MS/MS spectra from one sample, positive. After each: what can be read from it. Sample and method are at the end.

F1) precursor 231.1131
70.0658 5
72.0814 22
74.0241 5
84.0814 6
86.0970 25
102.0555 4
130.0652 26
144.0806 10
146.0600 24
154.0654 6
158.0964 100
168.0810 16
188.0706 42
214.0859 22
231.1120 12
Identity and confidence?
Level 2: Tetrahydroharman-3-carboxylic acid | C13H14N2O2 | [M+H]+ | c1cccc2c3c([nH]c12)C(C)NC(C(=O)O)C3. (Alkaloids and derivatives > Harmala alkaloids). Retention 128 s.
Annotated peaks: 74.0241: C2H4NO2+; 102.0555: C4H8NO2+; 130.0652: C9H8N+ indolylmethyl (quinolinium); 144.0806: C10H10N+; 146.0600: C9H8NO+; 154.0654: C11H8N+; 158.0964: C11H12N+; 168.0810: C12H10N+; 188.0706: C11H10NO2+; 214.0859: C13H12NO2+; 231.1120: C13H15N2O2+ precursor

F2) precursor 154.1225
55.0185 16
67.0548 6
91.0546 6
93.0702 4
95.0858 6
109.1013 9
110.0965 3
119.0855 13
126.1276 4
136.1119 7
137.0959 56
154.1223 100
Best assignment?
Composition C9H16NO+; not identified further. Retention 55 s.
Annotated peaks: 55.0185: C3H3O+; 67.0548: C5H7+; 91.0546: C7H7+; 93.0702: C7H9+; 95.0858: C7H11+; 109.1013: C8H13+; 110.0965: C7H12N+; 119.0855: C9H11+; 126.1276: C8H16N+; 136.1119: C9H14N+; 137.0959: C9H13O+; 154.1223: C9H16NO+ precursor

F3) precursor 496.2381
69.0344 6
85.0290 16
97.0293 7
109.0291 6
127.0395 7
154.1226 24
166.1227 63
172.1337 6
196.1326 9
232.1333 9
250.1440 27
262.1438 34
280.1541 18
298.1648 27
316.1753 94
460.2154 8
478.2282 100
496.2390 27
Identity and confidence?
Likely formula C21H37NO12 ([M+H]+, ion C21H38NO12+). Class: Organooxygen compounds. Retention 57 s.
Annotated peaks: 69.0344: C4H5O+; 85.0290: C4H5O2+; 97.0293: C5H5O2+; 109.0291: C6H5O2+; 127.0395: C6H7O3+; 154.1226: C9H16NO+; 166.1227: C10H16NO+; 172.1337: C9H18NO2+; 196.1326: C11H18NO2+; 232.1333: C14H18NO2+; 250.1440: C14H20NO3+; 262.1438: C15H20NO3+; 298.1648: C15H24NO5+; 316.1753: C15H26NO6+; 478.2282: C21H36NO11+; 496.2390: C21H38NO12+ precursor

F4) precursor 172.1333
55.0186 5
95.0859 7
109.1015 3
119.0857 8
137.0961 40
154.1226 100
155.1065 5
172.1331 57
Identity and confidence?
[M+H]+, C9H17NO2, NCC1(CC(=O)O)CCCCC1, gabapentin [level 2]. Retention 115 s.
Annotated peaks: 55.0186: C3H3O+; 95.0859: C7H11+; 109.1015: C8H13+; 119.0857: C9H11+; 137.0961: C9H13O+; 154.1226: C9H16NO+; 155.1065: C9H15O2+; 172.1331: C9H18NO2+ precursor

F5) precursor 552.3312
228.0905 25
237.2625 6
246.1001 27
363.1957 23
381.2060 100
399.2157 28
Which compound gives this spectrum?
No confident match or formula. Retention 60 s.

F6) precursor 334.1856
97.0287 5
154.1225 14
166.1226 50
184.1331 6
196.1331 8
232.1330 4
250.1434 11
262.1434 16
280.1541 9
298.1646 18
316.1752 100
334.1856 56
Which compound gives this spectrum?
Likely formula C15H27NO7 ([M+H]+, ion C15H28NO7+). Retention 71 s.
Annotated peaks: 97.0287: C5H5O2+; 154.1225: C9H16NO+; 166.1226: C10H16NO+; 184.1331: C10H18NO2+; 196.1331: C11H18NO2+; 250.1434: C14H20NO3+; 262.1434: C15H20NO3+; 280.1541: C15H22NO4+; 298.1646: C15H24NO5+; 316.1752: C15H26NO6+; 334.1856: C15H28NO7+ precursor

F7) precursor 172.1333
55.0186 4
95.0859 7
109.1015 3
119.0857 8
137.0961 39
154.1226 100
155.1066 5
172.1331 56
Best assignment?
Putatively gabapentin (C9H17NO2, [M+H]+): C1CCCCC1(CN)CC(=O)O. Retention 131 s.
Annotated peaks: 55.0186: C3H3O+; 95.0859: C7H11+; 109.1015: C8H13+; 119.0857: C9H11+; 137.0961: C9H13O+; 154.1226: C9H16NO+; 155.1066: C9H15O2+; 172.1331: C9H18NO2+ precursor

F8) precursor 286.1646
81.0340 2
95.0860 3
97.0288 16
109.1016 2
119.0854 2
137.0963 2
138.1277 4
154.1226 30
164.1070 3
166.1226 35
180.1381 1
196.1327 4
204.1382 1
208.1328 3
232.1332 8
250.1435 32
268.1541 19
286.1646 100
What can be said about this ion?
Likely formula C14H23NO5 ([M+H]+, ion C14H24NO5+). Retention 83 s.
Annotated peaks: 81.0340: C5H5O+; 95.0860: C7H11+; 97.0288: C5H5O2+; 109.1016: C8H13+; 119.0854: C9H11+; 137.0963: C9H13O+; 138.1277: C9H16N+; 154.1226: C9H16NO+; 164.1070: C10H14NO+; 166.1226: C10H16NO+; 180.1381: C11H18NO+; 196.1327: C11H18NO2+; 208.1328: C12H18NO2+; 232.1332: C14H18NO2+; 250.1435: C14H20NO3+; 268.1541: C14H22NO4+; 286.1646: C14H24NO5+ precursor

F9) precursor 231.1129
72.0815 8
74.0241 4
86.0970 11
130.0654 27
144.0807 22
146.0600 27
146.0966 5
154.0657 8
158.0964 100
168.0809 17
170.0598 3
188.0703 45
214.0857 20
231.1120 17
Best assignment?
[M+H]+, C13H14N2O2, CC1NC(C(=O)O)Cc2c1[nH]c1ccccc21, Tetrahydroharman-3-carboxylic acid [level 2]. (Alkaloids and derivatives / Harmala alkaloids). Retention 97 s.
Annotated peaks: 74.0241: C2H4NO2+; 130.0654: C9H8N+ indolylmethyl (quinolinium); 144.0807: C10H10N+; 146.0600: C9H8NO+; 154.0657: C11H8N+; 158.0964: C11H12N+; 168.0809: C12H10N+; 170.0598: C11H8NO+; 188.0703: C11H10NO2+; 214.0857: C13H12NO2+; 231.1120: C13H15N2O2+ precursor

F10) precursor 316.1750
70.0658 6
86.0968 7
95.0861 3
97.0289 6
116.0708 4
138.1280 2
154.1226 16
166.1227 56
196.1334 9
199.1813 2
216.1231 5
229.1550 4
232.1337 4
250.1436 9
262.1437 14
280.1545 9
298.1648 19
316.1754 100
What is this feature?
Composition C15H26NO6+; not identified further. Retention 71 s.
Annotated peaks: 70.0658: C4H8N+; 86.0968: C5H12N+; 95.0861: C7H11+; 97.0289: C5H5O2+; 116.0708: C5H10NO2+; 138.1280: C9H16N+; 154.1226: C9H16NO+; 166.1227: C10H16NO+; 196.1334: C11H18NO2+; 216.1231: C10H18NO4+; 232.1337: C14H18NO2+; 250.1436: C14H20NO3+; 262.1437: C15H20NO3+; 280.1545: C15H22NO4+; 298.1648: C15H24NO5+; 316.1754: C15H26NO6+ precursor

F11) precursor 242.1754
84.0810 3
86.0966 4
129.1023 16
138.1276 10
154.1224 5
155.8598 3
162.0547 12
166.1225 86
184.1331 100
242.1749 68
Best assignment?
Likely formula C13H23NO3 ([M+H]+, ion C13H24NO3+). Retention 105 s.
Annotated peaks: 86.0966: C5H12N+; 138.1276: C9H16N+; 154.1224: C9H16NO+; 166.1225: C10H16NO+; 184.1331: C10H18NO2+; 242.1749: C13H24NO3+ precursor

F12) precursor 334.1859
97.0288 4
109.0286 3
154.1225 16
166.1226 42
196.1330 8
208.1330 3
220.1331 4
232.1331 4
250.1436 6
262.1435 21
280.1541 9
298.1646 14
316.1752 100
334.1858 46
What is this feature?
Likely formula C15H27NO7 ([M+H]+, ion C15H28NO7+). Retention 40 s.
Annotated peaks: 97.0288: C5H5O2+; 154.1225: C9H16NO+; 166.1226: C10H16NO+; 196.1330: C11H18NO2+; 250.1436: C14H20NO3+; 262.1435: C15H20NO3+; 280.1541: C15H22NO4+; 298.1646: C15H24NO5+; 316.1752: C15H26NO6+; 334.1858: C15H28NO7+ precursor

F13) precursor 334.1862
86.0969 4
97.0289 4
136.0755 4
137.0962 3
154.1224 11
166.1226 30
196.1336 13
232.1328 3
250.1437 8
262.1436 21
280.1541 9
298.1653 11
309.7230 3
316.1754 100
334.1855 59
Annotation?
Likely formula C15H27NO7 ([M+H]+, ion C15H28NO7+). Retention 101 s.
Annotated peaks: 86.0969: C5H12N+; 154.1224: C9H16NO+; 166.1226: C10H16NO+; 196.1336: C11H18NO2+; 250.1437: C14H20NO3+; 262.1436: C15H20NO3+; 280.1541: C15H22NO4+; 298.1653: C15H24NO5+; 316.1754: C15H26NO6+; 334.1855: C15H28NO7+ precursor

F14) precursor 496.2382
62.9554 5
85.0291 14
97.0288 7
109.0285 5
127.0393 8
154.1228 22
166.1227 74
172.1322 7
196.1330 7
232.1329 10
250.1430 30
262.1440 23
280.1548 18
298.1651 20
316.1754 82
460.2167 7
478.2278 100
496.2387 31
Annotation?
Likely formula C21H37NO12 ([M+H]+, ion C21H38NO12+). Class: Organooxygen compounds. Retention 72 s.
Annotated peaks: 85.0291: C4H5O2+; 97.0288: C5H5O2+; 109.0285: C6H5O2+; 127.0393: C6H7O3+; 154.1228: C9H16NO+; 166.1227: C10H16NO+; 196.1330: C11H18NO2+; 232.1329: C14H18NO2+; 262.1440: C15H20NO3+; 298.1651: C15H24NO5+; 316.1754: C15H26NO6+; 460.2167: C21H34NO10+; 478.2278: C21H36NO11+; 496.2387: C21H38NO12+ precursor

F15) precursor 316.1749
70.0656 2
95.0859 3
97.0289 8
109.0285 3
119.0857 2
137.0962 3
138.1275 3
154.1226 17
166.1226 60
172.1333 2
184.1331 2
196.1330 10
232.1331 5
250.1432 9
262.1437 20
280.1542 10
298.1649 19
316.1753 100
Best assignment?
Composition C15H26NO6+; not identified further. Retention 56 s.
Annotated peaks: 70.0656: C4H8N+; 95.0859: C7H11+; 97.0289: C5H5O2+; 109.0285: C6H5O2+; 137.0962: C9H13O+; 138.1275: C9H16N+; 154.1226: C9H16NO+; 166.1226: C10H16NO+; 196.1330: C11H18NO2+; 232.1331: C14H18NO2+; 250.1432: C14H20NO3+; 262.1437: C15H20NO3+; 280.1542: C15H22NO4+; 298.1649: C15H24NO5+; 316.1753: C15H26NO6+ precursor

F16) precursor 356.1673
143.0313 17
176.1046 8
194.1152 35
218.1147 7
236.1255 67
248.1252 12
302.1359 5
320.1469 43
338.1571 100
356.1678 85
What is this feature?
Likely formula C15H27NO7 ([M+Na]+, ion C15H27NNaO7+). Retention 58 s.
Annotated peaks: 143.0313: C4H8NaO4+; 176.1046: C9H15NNaO+; 194.1152: C9H17NNaO2+; 218.1147: C11H17NNaO2+; 236.1255: C11H19NNaO3+; 248.1252: C12H19NNaO3+; 338.1571: C15H25NNaO6+; 356.1678: C15H27NNaO7+ precursor

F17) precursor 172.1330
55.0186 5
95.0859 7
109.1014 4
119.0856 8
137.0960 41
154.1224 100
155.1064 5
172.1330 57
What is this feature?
Neutral formula C9H17NO2 ([M+H]+); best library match gabapentin, SMILES NCC1(CC(=O)O)CCCCC1. Compound class: Organic acids and derivatives > Carboxylic acids and derivatives. Retention 70 s.
Annotated peaks: 55.0186: C3H3O+; 95.0859: C7H11+; 109.1014: C8H13+; 119.0856: C9H11+; 137.0960: C9H13O+; 154.1224: C9H16NO+; 155.1064: C9H15O2+; 172.1330: C9H18NO2+ precursor

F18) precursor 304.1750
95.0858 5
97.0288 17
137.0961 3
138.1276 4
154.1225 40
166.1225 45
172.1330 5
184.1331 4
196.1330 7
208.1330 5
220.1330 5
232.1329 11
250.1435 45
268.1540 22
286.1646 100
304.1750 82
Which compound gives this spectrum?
Composition C14H26NO6+; not identified further. Retention 57 s.
Annotated peaks: 95.0858: C7H11+; 97.0288: C5H5O2+; 154.1225: C9H16NO+; 166.1225: C10H16NO+; 172.1330: C9H18NO2+; 196.1330: C11H18NO2+; 208.1330: C12H18NO2+; 220.1330: C13H18NO2+; 232.1329: C14H18NO2+; 250.1435: C14H20NO3+; 268.1540: C14H22NO4+; 286.1646: C14H24NO5+; 304.1750: C14H26NO6+ precursor

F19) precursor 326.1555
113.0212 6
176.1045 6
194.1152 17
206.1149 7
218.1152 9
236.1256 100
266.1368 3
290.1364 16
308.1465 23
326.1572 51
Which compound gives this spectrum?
Likely formula C14H25NO6 ([M+Na]+, ion C14H25NNaO6+). Retention 53 s.
Candidates for C14H25NO6 [M+Na]+, with the chance of each: 0.29 CC(C)CC1CC(=O)N(CC2(O)OCC(O)C(O)C2O)C1; 0.71 something else
Annotated peaks: 113.0212: C3H6NaO3+; 176.1045: C9H15NNaO+; 194.1152: C9H17NNaO2+; 206.1149: C10H17NNaO2+; 218.1152: C11H17NNaO2+; 236.1256: C11H19NNaO3+; 308.1465: C14H23NNaO5+; 326.1572: C14H25NNaO6+ precursor

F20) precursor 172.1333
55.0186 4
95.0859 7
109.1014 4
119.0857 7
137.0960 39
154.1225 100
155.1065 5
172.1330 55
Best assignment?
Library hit: gabapentin; C9H17NO2; [M+H]+; NCC1(CC(=O)O)CCCCC1. Belongs to Organic acids and derivatives > Carboxylic acids and derivatives. Retention 100 s.
Annotated peaks: 55.0186: C3H3O+; 95.0859: C7H11+; 109.1014: C8H13+; 119.0857: C9H11+; 137.0960: C9H13O+; 154.1225: C9H16NO+; 155.1065: C9H15O2+; 172.1330: C9H18NO2+ precursor

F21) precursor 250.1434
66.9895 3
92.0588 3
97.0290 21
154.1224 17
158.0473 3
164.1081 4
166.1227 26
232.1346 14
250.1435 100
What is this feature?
Composition C14H20NO3+; not identified further. Retention 70 s.
Annotated peaks: 97.0290: C5H5O2+; 154.1224: C9H16NO+; 164.1081: C10H14NO+; 166.1227: C10H16NO+; 250.1435: C14H20NO3+ precursor

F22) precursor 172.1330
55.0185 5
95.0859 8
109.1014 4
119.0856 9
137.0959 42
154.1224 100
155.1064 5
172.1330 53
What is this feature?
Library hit: gabapentin; C9H17NO2; [M+H]+; NCC1(CC(=O)O)CCCCC1. Class: Carboxylic acids and derivatives. Retention 54 s.
Annotated peaks: 55.0185: C3H3O+; 95.0859: C7H11+; 109.1014: C8H13+; 119.0856: C9H11+; 137.0959: C9H13O+; 154.1224: C9H16NO+; 155.1064: C9H15O2+; 172.1330: C9H18NO2+ precursor

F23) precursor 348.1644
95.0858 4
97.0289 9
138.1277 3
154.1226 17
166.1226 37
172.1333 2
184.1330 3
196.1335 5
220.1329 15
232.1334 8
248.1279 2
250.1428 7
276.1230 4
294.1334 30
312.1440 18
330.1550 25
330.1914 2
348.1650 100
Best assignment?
Composition C15H26NO8+; not identified further. Retention 55 s.
Annotated peaks: 95.0858: C7H11+; 97.0289: C5H5O2+; 138.1277: C9H16N+; 154.1226: C9H16NO+; 166.1226: C10H16NO+; 172.1333: C9H18NO2+; 184.1330: C10H18NO2+; 196.1335: C11H18NO2+; 220.1329: C13H18NO2+; 232.1334: C14H18NO2+; 248.1279: C14H18NO3+; 276.1230: C15H18NO4+; 294.1334: C15H20NO5+; 312.1440: C15H22NO6+; 330.1550: C15H24NO7+; 348.1650: C15H26NO8+ precursor

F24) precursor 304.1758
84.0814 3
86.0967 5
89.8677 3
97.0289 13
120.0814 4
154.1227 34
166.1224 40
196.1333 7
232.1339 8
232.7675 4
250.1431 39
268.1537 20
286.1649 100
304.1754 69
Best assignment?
Likely formula C14H25NO6 ([M+H]+, ion C14H26NO6+). Retention 110 s.
Candidates for C14H25NO6 [M+H]+, with the chance of each: 0.14 O=C(O)CC1(CNCC2(O)OCC(O)C2O)CCCCC1 (in silico); 0.03 CC(C)CC1CC(=O)N(CC2(O)OCC(O)C(O)C2O)C1; 0.83 something else
Annotated peaks: 86.0967: C5H12N+; 97.0289: C5H5O2+; 120.0814: C8H10N+; 154.1227: C9H16NO+; 166.1224: C10H16NO+; 196.1333: C11H18NO2+; 232.1339: C14H18NO2+; 250.1431: C14H20NO3+; 286.1649: C14H24NO5+; 304.1754: C14H26NO6+ precursor

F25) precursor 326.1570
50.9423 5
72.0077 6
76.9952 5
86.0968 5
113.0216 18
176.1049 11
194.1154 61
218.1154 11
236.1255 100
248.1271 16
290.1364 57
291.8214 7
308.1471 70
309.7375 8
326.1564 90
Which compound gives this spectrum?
Likely formula C14H25NO6 ([M+Na]+, ion C14H25NNaO6+). Retention 83 s.
Candidates for C14H25NO6 [M+Na]+, with the chance of each: 0.29 CC(C)CC1CC(=O)N(CC2(O)OCC(O)C(O)C2O)C1; 0.71 something else
Annotated peaks: 72.0077: C2H2NO2+; 86.0968: C5H12N+; 113.0216: C3H6NaO3+; 176.1049: C9H15NNaO+; 194.1154: C9H17NNaO2+; 218.1154: C11H17NNaO2+; 236.1255: C11H19NNaO3+; 308.1471: C14H23NNaO5+; 326.1564: C14H25NNaO6+ precursor

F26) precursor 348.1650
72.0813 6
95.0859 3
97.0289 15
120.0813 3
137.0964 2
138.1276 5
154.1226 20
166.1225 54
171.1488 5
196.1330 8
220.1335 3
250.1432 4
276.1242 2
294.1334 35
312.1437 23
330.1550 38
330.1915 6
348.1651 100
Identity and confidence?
Composition C15H26NO8+; not identified further. Retention 85 s.
Annotated peaks: 72.0813: C4H10N+; 95.0859: C7H11+; 97.0289: C5H5O2+; 120.0813: C8H10N+; 137.0964: C9H13O+; 138.1276: C9H16N+; 154.1226: C9H16NO+; 166.1225: C10H16NO+; 196.1330: C11H18NO2+; 220.1335: C13H18NO2+; 250.1432: C14H20NO3+; 294.1334: C15H20NO5+; 312.1437: C15H22NO6+; 330.1550: C15H24NO7+; 348.1651: C15H26NO8+ precursor

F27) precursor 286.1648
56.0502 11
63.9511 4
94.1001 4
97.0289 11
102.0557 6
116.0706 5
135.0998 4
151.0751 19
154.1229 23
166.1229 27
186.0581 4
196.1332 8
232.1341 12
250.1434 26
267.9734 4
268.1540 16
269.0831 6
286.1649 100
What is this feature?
Likely formula C14H23NO5 ([M+H]+, ion C14H24NO5+). Retention 98 s.
Candidates for C14H23NO5 [M+H]+, with the chance of each: 0.11 O=CC(NCC1CC2C=CC1C2)C(O)C(O)C(O)CO (in silico); 0.89 something else
Annotated peaks: 56.0502: C3H6N+; 97.0289: C5H5O2+; 102.0557: C4H8NO2+; 116.0706: C5H10NO2+; 151.0751: C9H11O2+; 154.1229: C9H16NO+; 166.1229: C10H16NO+; 196.1332: C11H18NO2+; 232.1341: C14H18NO2+; 250.1434: C14H20NO3+; 268.1540: C14H22NO4+; 286.1649: C14H24NO5+ precursor

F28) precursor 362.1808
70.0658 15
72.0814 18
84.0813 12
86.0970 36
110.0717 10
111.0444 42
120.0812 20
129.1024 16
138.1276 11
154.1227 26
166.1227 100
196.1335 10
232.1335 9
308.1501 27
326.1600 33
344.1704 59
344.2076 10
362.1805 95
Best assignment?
Best ion formula, uncertain: C16H28NO8+. Retention 130 s.
Annotated peaks: 70.0658: C4H8N+; 72.0814: C4H10N+; 84.0813: C5H10N+; 86.0970: C5H12N+; 111.0444: C6H7O2+; 120.0812: C8H10N+; 138.1276: C9H16N+; 154.1227: C9H16NO+; 166.1227: C10H16NO+; 196.1335: C11H18NO2+; 232.1335: C14H18NO2+; 308.1501: C16H22NO5+; 326.1600: C16H24NO6+; 344.1704: C16H26NO7+; 362.1805: C16H28NO8+ precursor

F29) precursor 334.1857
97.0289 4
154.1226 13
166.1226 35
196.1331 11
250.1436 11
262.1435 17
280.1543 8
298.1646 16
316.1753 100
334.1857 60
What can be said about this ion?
Likely formula C15H27NO7 ([M+H]+, ion C15H28NO7+). Retention 86 s.
Annotated peaks: 154.1226: C9H16NO+; 166.1226: C10H16NO+; 196.1331: C11H18NO2+; 250.1436: C14H20NO3+; 262.1435: C15H20NO3+; 280.1543: C15H22NO4+; 298.1646: C15H24NO5+; 316.1753: C15H26NO6+; 334.1857: C15H28NO7+ precursor

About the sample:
Sample origin: Homo sapiens
Mass spectrometer: Q Exactive
Clinical group: rheumatoid arthritis
Extract: methanol-water (1:1)
Material: feces
Treatment: anti-inflammatory diet
Method: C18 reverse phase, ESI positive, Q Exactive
Time: visit T3
Data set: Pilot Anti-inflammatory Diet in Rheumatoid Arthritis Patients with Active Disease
Tags: rheumatoid arthritis, diet
MassIVE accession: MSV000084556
